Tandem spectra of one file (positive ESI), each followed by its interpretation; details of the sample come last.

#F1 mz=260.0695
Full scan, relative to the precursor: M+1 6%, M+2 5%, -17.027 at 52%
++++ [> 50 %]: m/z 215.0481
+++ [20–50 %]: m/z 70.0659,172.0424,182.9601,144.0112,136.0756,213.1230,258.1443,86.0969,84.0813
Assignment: Ion C9H14N3O4S+; neutral C9H13N3O4S, RDBE 5; structure open. Retention time: 4.3 min. Energy setting: 30.
Annotated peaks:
- m/z 215.0481 C8H11N2O3S+ loss of CH3NO
- m/z 172.0424 C7H10NO2S+ loss of C2H4N2O2
- m/z 144.0112 C5H6NO2S+
- m/z 136.0756 C8H10NO+
- m/z 86.0969 C5H12N+
- m/z 84.0813 C5H10N+
- m/z 70.0659 C4H8N+

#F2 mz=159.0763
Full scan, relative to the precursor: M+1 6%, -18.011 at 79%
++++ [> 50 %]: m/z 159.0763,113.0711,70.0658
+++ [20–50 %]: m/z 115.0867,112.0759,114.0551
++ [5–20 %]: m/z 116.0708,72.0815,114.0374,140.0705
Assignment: Likely formula C6H10N2O3 ([M+H]+, ion C6H11N2O3+). Confidence 0.84. Retention time: 4.4 min. Energy setting: 30.
Annotated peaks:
- m/z 159.0763 precursor
- m/z 116.0708 C5H10NO2+ loss of HNCO
- m/z 115.0867 C5H11N2O+ loss of CO2
- m/z 114.0551 C5H8NO2+ loss of CH3NO
- m/z 113.0711 C5H9N2O+ loss of CH2O2
- m/z 72.0815 C4H10N+ loss of C2HNO3
- m/z 70.0658 C4H8N+ loss of C2H3NO3

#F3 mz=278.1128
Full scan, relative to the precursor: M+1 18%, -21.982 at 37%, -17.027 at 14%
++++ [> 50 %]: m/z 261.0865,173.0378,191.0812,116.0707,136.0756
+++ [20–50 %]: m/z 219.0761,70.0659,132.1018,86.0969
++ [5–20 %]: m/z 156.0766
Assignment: Likely formula C13H15N3O4 ([M+H]+, ion C13H16N3O4+). Class: Carboxylic acids and derivatives. Confidence 0.95. Retention time: 4.4 min. Energy setting: 30.
Structure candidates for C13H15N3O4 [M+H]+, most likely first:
- NC(=O)CC1NC(=O)C(Cc2ccc(O)cc2)NC1=O (in silico) 16%
- none of these 84%
Annotated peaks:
- m/z 261.0865 C13H13N2O4+ loss of NH3
- m/z 219.0761 C11H11N2O3+ loss of C2H5NO
- m/z 191.0812 C10H11N2O2+ loss of C3H5NO2
- m/z 156.0766 C6H10N3O2+
- m/z 136.0756 C8H10NO+
- m/z 116.0707 C5H10NO2+
- m/z 86.0969 C5H12N+
- m/z 70.0659 C4H8N+

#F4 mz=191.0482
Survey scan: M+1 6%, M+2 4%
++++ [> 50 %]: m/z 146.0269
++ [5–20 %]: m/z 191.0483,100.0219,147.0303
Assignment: Likely formula C6H10N2O3S ([M+H]+, ion C6H11N2O3S+). Class: Carboxylic acids and derivatives. Confidence 0.86. Retention time: 4.4 min. Energy setting: 30.
Annotated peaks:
- m/z 191.0483 precursor
- m/z 146.0269 C5H8NO2S+ loss of CH3NO
- m/z 100.0219 C4H6NS+ loss of C2H5NO3

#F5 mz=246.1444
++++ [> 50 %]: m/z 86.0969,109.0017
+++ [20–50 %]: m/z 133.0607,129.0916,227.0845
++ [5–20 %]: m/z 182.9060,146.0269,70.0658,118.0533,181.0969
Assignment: Likely formula C10H19N3O4 ([M+H]+, ion C10H20N3O4+). Class: Carboxylic acids and derivatives. Confidence 0.93. Retention time: 4.4 min. Energy setting: 30.
Annotated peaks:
- m/z 181.0969 C9H13N2O2+ loss of CH7NO2
- m/z 133.0607 C4H9N2O3+
- m/z 129.0916 C7H13O2+
- m/z 86.0969 C5H12N+
- m/z 70.0658 C4H8N+

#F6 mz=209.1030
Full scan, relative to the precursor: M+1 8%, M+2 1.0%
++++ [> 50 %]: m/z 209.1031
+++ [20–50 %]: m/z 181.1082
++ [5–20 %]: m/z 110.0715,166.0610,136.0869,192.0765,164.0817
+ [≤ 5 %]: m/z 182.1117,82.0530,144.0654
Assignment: Composition C9H13N4O2+; not identified further. Class: Carboxylic acids and derivatives. Confidence 1.00. Retention time: 4.5 min. Energy setting: 30.
Annotated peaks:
- m/z 209.1031 precursor
- m/z 192.0765 C9H10N3O2+ loss of NH3
- m/z 181.1082 C8H13N4O+ loss of CO
- m/z 166.0610 C7H8N3O2+ loss of C2H5N
- m/z 164.0817 C8H10N3O+ loss of CH3NO
- m/z 136.0869 C7H10N3+ loss of C2H3NO2
- m/z 110.0715 C5H8N3+ loss of C4H5NO2

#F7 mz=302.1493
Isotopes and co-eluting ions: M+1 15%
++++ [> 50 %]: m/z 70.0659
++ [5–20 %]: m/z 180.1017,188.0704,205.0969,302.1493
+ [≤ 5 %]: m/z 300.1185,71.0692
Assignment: Likely formula C16H19N3O3 ([M+H]+, ion C16H20N3O3+). Class: Carboxylic acids and derivatives. Confidence 0.99. Retention time: 4.5 min. Energy setting: 30.
Structure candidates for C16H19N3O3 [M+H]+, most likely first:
- prolyltryptophan, O=C(O)C(Cc1c[nH]c2ccccc12)NC(=O)C1CCCN1 50%
- none of these 50%
Annotated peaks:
- m/z 302.1493 precursor
- m/z 205.0969 C11H13N2O2+ loss of C5H7NO
- m/z 188.0704 C11H10NO2+
- m/z 180.1017 C10H14NO2+
- m/z 70.0659 C4H8N+

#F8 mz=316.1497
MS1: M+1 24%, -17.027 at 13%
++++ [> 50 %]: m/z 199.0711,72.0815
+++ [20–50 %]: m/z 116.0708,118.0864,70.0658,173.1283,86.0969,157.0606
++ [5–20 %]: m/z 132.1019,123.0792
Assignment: Likely formula C13H21N3O6 ([M+H]+, ion C13H22N3O6+). Confidence 0.81. Retention time: 4.5 min. Energy setting: 30.
Annotated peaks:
- m/z 199.0711 C8H11N2O4+
- m/z 173.1283 C8H17N2O2+
- m/z 157.0606 C6H9N2O3+
- m/z 132.1019 C6H14NO2+
- m/z 123.0792 C6H9N3+•
- m/z 118.0864 C5H12NO2+
- m/z 116.0708 C5H10NO2+
- m/z 86.0969 C5H12N+
- m/z 72.0815 C4H10N+
- m/z 70.0658 C4H8N+

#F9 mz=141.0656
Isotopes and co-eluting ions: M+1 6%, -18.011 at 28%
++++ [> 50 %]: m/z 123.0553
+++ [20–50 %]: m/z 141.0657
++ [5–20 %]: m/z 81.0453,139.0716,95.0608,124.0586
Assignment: Composition C6H9N2O2+; not identified further. Class: Azoles. Confidence 1.00. Retention time: 4.5 min. Energy setting: 30.
Annotated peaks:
- m/z 141.0657 precursor
- m/z 123.0553 C6H7N2O+ loss of H2O
- m/z 95.0608 C5H7N2+ loss of CH2O2
- m/z 81.0453 C4H5N2+ loss of C2H4O2

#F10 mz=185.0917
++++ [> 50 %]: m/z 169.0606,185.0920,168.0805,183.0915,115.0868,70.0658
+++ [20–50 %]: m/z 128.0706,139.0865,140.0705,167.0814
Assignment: Composition C8H13N2O3+; not identified further. Confidence 1.00. Retention time: 4.6 min. Energy setting: 30.
Annotated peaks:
- m/z 185.0920 precursor
- m/z 169.0606 C7H9N2O3+ loss of CH4
- m/z 167.0814 C8H11N2O2+ loss of H2O
- m/z 140.0705 C7H10NO2+ loss of CH3NO
- m/z 139.0865 C7H11N2O+ loss of CH2O2
- m/z 128.0706 C6H10NO2+ loss of C2H3NO
- m/z 115.0868 C5H11N2O+ loss of C3H2O2
- m/z 70.0658 C4H8N+

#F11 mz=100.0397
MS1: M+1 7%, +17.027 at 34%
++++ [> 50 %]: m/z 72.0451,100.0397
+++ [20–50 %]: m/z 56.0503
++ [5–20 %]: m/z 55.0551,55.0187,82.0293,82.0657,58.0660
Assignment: Likely formula C4H5NO2 ([M+H]+, ion C4H6NO2+). Confidence 0.97. Retention time: 4.6 min. Energy setting: 30.
Structure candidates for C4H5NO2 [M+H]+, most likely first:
- Succinimide, O=C1CCC(=O)N1 49%
- 5-iminooxolan-2-one, N=C1CCC(=O)O1 12%
- none of these 39%
Annotated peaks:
- m/z 100.0397 precursor
- m/z 82.0293 C4H4NO+ loss of H2O
- m/z 72.0451 C3H6NO+ loss of CO
- m/z 56.0503 C3H6N+ loss of CO2
- m/z 55.0187 C3H3O+ loss of CH3NO

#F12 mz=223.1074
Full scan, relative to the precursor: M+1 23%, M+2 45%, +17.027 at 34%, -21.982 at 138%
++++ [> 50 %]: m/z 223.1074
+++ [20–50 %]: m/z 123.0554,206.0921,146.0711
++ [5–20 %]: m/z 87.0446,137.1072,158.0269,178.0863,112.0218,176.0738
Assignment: Composition C11H15N2O3+; not identified further. Another ion of the same compound would help confirm this. Confidence 0.93. Retention time: 4.7 min. Energy setting: 30.
Annotated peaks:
- m/z 223.1074 precursor
- m/z 178.0863 C10H12NO2+ loss of CH3NO
- m/z 137.1072 C8H13N2+ loss of C3H2O3
- m/z 123.0554 C6H7N2O+
- m/z 87.0446 C4H7O2+

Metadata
Species: Mus musculus gut microbiota
Instrument: Thermo Q Exactive Orbitrap
Sample metadata: method: HILIC positive mode; time: 24 h; dose: 4 g/L; material: culture medium of fecal microbiota; treatment: 13C-cellulose; chromatography: HILIC; SeQuant ZIC-HILIC (150 x 2.1mm, 5um)
Dataset: Analysis of metabolites in gut microbioal culture media and microbial cells
